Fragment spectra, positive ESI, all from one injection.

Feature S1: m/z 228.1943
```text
93.069,526 "C7H9+"
95.085,4717 "C7H11+"
97.064,483 "C6H9O+"
97.101,1817 "C7H13+"
109.101,4978 "C8H13+"
111.080,669 "C7H11O+"
111.116,494 "C8H15+"
119.085,1240 "C9H11+"
121.101,486 "C9H13+"
123.116,827 "C9H15+"
133.101,1701 "C10H13+ (C3H13NO2 lost)"
135.117,610 "C10H15+ (C3H11NO2 lost)"
137.096,1033
147.116,981 "C11H15+ (C2H11NO2 lost)"
149.132,811 "C11H17+ (C2H9NO2 lost)"
151.148,1372 "C11H19+ (C2H7NO2 lost)"
165.163,548 "C12H21+ (CH5NO2 lost)"
175.148,10000 "C13H19+ (2 H2O + NH3 lost)"
193.158,5922 "C13H21O+ (H2O + NH3 lost)"
210.185,6257 "C13H24NO+ (H2O lost)"
211.169,3186 "C13H23O2+ (NH3 lost)"
228.195,8134 "precursor"
```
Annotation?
The ion is C13H26NO2+. Class: Fatty Acyls. Eluted at 392 s.

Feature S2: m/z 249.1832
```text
107.049,207 "C7H7O+"
109.101,620 "C8H13+"
123.080,149 "C8H11O+"
127.075,1144 "C7H11O2+"
133.064,143 "C9H9O+"
135.080,2452 "C9H11O+"
147.080,429 "C10H11O+"
149.059,433 "C9H9O2+"
149.096,1000 "C10H13O+"
151.075,1296 "C9H11O2+ (C7H14 lost)"
161.096,320 "C11H13O+ (C5H12O lost)"
163.111,473 "C11H15O+ (C5H10O lost)"
165.091,349 "C10H13O2+ (C6H12 lost)"
175.111,2102 "C12H15O+ (C4H10O lost)"
177.127,267 "C12H17O+ (C4H8O lost)"
179.106,384 "C11H15O2+ (C5H10 lost)"
189.127,474 "C13H17O+ (C3H8O lost)"
193.122,1218 "C12H17O2+ (C4H8 lost)"
203.143,191 "C14H19O+ (C2H6O lost)"
231.137,660
231.174,886 "C16H23O+ (H2O lost)"
249.184,10000 "precursor"
```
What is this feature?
The ion is C16H25O2+. Eluted at 525 s.

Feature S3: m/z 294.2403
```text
168.138,237 "C10H18NO+"
209.128,928
210.112,852
210.131,451
259.205,511 "C18H27O+ (H2O + NH3 lost)"
276.232,370 "C18H30NO+ (H2O lost)"
277.215,4076 "C18H29O2+ (NH3 lost)"
294.241,10000 "precursor"
```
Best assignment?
The ion is C18H32NO2+. Eluted at 440 s.

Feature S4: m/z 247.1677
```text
135.080,646 "C9H11O+"
135.117,163 "C10H15+"
147.080,233 "C10H11O+"
149.059,498 "C9H9O2+ (C7H14 lost)"
149.096,881 "C10H13O+ (C6H10O lost)"
159.080,221 "C11H11O+ (C5H12O lost)"
161.095,294 "C11H13O+ (C5H10O lost)"
163.075,313 "C10H11O2+ (C6H12 lost)"
163.111,559 "C11H15O+ (C5H8O lost)"
173.096,220 "C12H13O+ (C4H10O lost)"
173.132,238 "C13H17+ (C3H6O2 lost)"
175.111,391 "C12H15O+ (C4H8O lost)"
177.090,569 "C11H13O2+ (C5H10 lost)"
187.111,283 "C13H15O+ (C3H8O lost)"
189.127,747 "C13H17O+ (C3H6O lost)"
191.106,2849 "C12H15O2+ (C4H8 lost)"
191.143,393 "C13H19O+ (C3H4O lost)"
201.127,483 "C14H17O+ (C2H6O lost)"
219.137,405 "C14H19O2+ (C2H4 lost)"
219.174,465 "C15H23O+ (CO lost)"
229.158,1230 "C16H21O+ (H2O lost)"
247.168,10000 "precursor"
```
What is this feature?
The ion is C16H23O2+. Eluted at 600 s.

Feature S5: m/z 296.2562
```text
95.085,1819 "C7H11+"
107.085,711 "C8H11+"
109.101,1973 "C8H13+"
113.096,1069 "C7H13O+"
121.101,1466 "C9H13+"
123.116,1046 "C9H15+"
127.111,1345 "C8H15O+"
133.101,945 "C10H13+"
135.116,2164 "C10H15+"
137.132,754 "C10H17+"
147.116,638 "C11H15+"
149.132,1392 "C11H17+"
153.127,1550 "C10H17O+"
167.142,1005 "C11H19O+"
233.226,2462 "C17H29+ (CH5NO2 lost)"
243.210,1815 "C18H27+ (2 H2O + NH3 lost)"
251.200,1295 "C16H27O2+ (C2H7N lost)"
251.236,810 "C17H31O+ (CH3NO lost)"
261.220,3342 "C18H29O+ (H2O + NH3 lost)"
279.195,2310
279.231,10000 "C18H31O2+ (NH3 lost)"
296.257,1982 "precursor"
```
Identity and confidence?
The ion is C18H34NO2+. Eluted at 420 s.

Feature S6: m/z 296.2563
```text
95.085,2003 "C7H11+"
107.085,617 "C8H11+"
109.101,2080 "C8H13+"
113.096,892 "C7H13O+"
121.101,1132 "C9H13+"
123.116,1046 "C9H15+"
127.111,665 "C8H15O+"
133.101,995 "C10H13+"
135.116,1770 "C10H15+"
137.132,600 "C10H17+"
147.117,724 "C11H15+"
149.132,1270 "C11H17+"
153.127,1416 "C10H17O+"
161.132,751 "C12H17+"
167.143,778 "C11H19O+"
233.226,1526 "C17H29+ (CH5NO2 lost)"
243.210,1670 "C18H27+ (2 H2O + NH3 lost)"
251.236,800 "C17H31O+ (CH3NO lost)"
261.220,3110 "C18H29O+ (H2O + NH3 lost)"
279.196,859
279.231,10000 "C18H31O2+ (NH3 lost)"
296.257,1990 "precursor"
```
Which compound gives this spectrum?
The ion is C18H34NO2+. Eluted at 360 s.

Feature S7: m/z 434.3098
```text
95.081,496
98.984,943
119.085,543 "C9H11+"
128.953,817
147.116,901 "C11H15+"
164.920,1896
195.210,622 "C14H27+"
210.108,798
244.996,1230
249.160,1188 "C14H21N2O2+"
254.203,634
254.220,543
294.745,570
315.835,561
320.094,604
350.243,1373 "C19H32N3O3+ (C4H8N2 lost)"
364.278,602
376.257,10000 "C21H34N3O3+ (C2H6N2 lost)"
416.283,1669
430.006,793
```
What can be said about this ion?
The ion is C23H40N5O3+. This ion alone may not settle the call. Eluted at 547 s.

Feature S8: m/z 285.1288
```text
129.015,7766 "C3H6NaO4+"
173.005,10000 "C4H6NaO6+"
185.078,8575 "C7H14NaO4+"
213.148,879
229.068,6857 "C8H14NaO6+ (C4H8 lost)"
231.158,417
285.128,2933 "precursor"
```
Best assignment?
Ion C12H22NaO6+, likely [M+Na]+ of C12H22O6; structure open. Eluted at 562 s.

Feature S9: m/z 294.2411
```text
121.101,511 "C9H13+"
125.096,492 "C8H13O+"
135.116,585 "C10H15+"
139.111,497 "C9H15O+"
170.117,598 "C9H16NO2+"
241.195,609 "C18H25+ (2 H2O + NH3 lost)"
249.221,440 "C17H29O+ (CH3NO lost)"
259.205,1193 "C18H27O+ (H2O + NH3 lost)"
276.232,401 "C18H30NO+ (H2O lost)"
277.215,10000 "C18H29O2+ (NH3 lost)"
294.241,5376 "precursor"
```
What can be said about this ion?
The ion is C18H32NO2+. Eluted at 378 s.

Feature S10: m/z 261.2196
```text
93.069,152 "C7H9+"
95.085,156 "C7H11+"
107.085,215 "C8H11+"
121.101,393 "C9H13+"
135.080,146 "C9H11O+"
135.116,471 "C10H15+"
139.075,191
145.101,141 "C11H13+"
147.117,162 "C11H15+"
149.132,449 "C11H17+"
159.116,136 "C12H15+"
161.132,179 "C12H17+"
163.148,390 "C12H19+ (C6H10O lost)"
173.132,170 "C13H17+ (C5H12O lost)"
177.163,178 "C13H21+ (C5H8O lost)"
187.148,130 "C14H19+ (C4H10O lost)"
201.127,260
205.085,158
215.142,1007
243.137,878
243.210,1193 "C18H27+ (H2O lost)"
261.220,10000 "precursor"
```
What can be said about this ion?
The ion is C18H29O+. Eluted at 619 s.

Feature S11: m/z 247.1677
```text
125.096,484 "C8H13O+"
149.059,974 "C9H9O2+ (C7H14 lost)"
149.096,321 "C10H13O+ (C6H10O lost)"
163.111,586 "C11H15O+ (C5H8O lost)"
173.095,522 "C12H13O+ (C4H10O lost)"
177.090,621 "C11H13O2+ (C5H10 lost)"
191.106,7515 "C12H15O2+ (C4H8 lost)"
201.127,3071 "C14H17O+ (C2H6O lost)"
203.142,316 "C14H19O+ (C2H4O lost)"
219.137,1365 "C14H19O2+ (C2H4 lost)"
229.158,677 "C16H21O+ (H2O lost)"
247.168,10000 "precursor"
```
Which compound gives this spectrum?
Ion C16H23O2+, likely [M+H]+ of C16H22O2; structure open. Eluted at 532 s.

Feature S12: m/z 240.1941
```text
93.069,1232 "C7H9+"
95.085,3071 "C7H11+"
97.064,3157 "C6H9O+"
107.085,1693 "C8H11+"
109.101,1929 "C8H13+"
111.080,1182 "C7H11O+"
113.059,1312 "C6H9O2+"
119.085,1771 "C9H11+"
121.101,4543 "C9H13+"
123.080,1252 "C8H11O+"
125.096,1353 "C8H13O+"
135.116,2676 "C10H15+"
139.111,1583 "C9H15O+"
147.116,3560 "C11H15+ (C3H11NO2 lost)"
163.147,1206 "C12H19+ (C2H7NO2 lost)"
177.163,3794 "C13H21+ (CH5NO2 lost)"
181.168,934
187.148,4099 "C14H19+ (2 H2O + NH3 lost)"
195.174,1523 "C13H23O+ (CH3NO lost)"
205.158,4075 "C14H21O+ (H2O + NH3 lost)"
223.169,10000 "C14H23O2+ (NH3 lost)"
240.196,3433 "precursor"
```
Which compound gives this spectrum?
The ion is C14H26NO2+. Eluted at 386 s.

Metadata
Species: Homo sapiens
Mass spectrometer: LTQ Orbitrap Velos
Preparation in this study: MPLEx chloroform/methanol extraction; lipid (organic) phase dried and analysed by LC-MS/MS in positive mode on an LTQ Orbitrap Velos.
Material: Calu-3 2B4 cells
Time: 24 hours
Method: lipidomics, positive mode
Treatment: icMERS-CoV infection
Study: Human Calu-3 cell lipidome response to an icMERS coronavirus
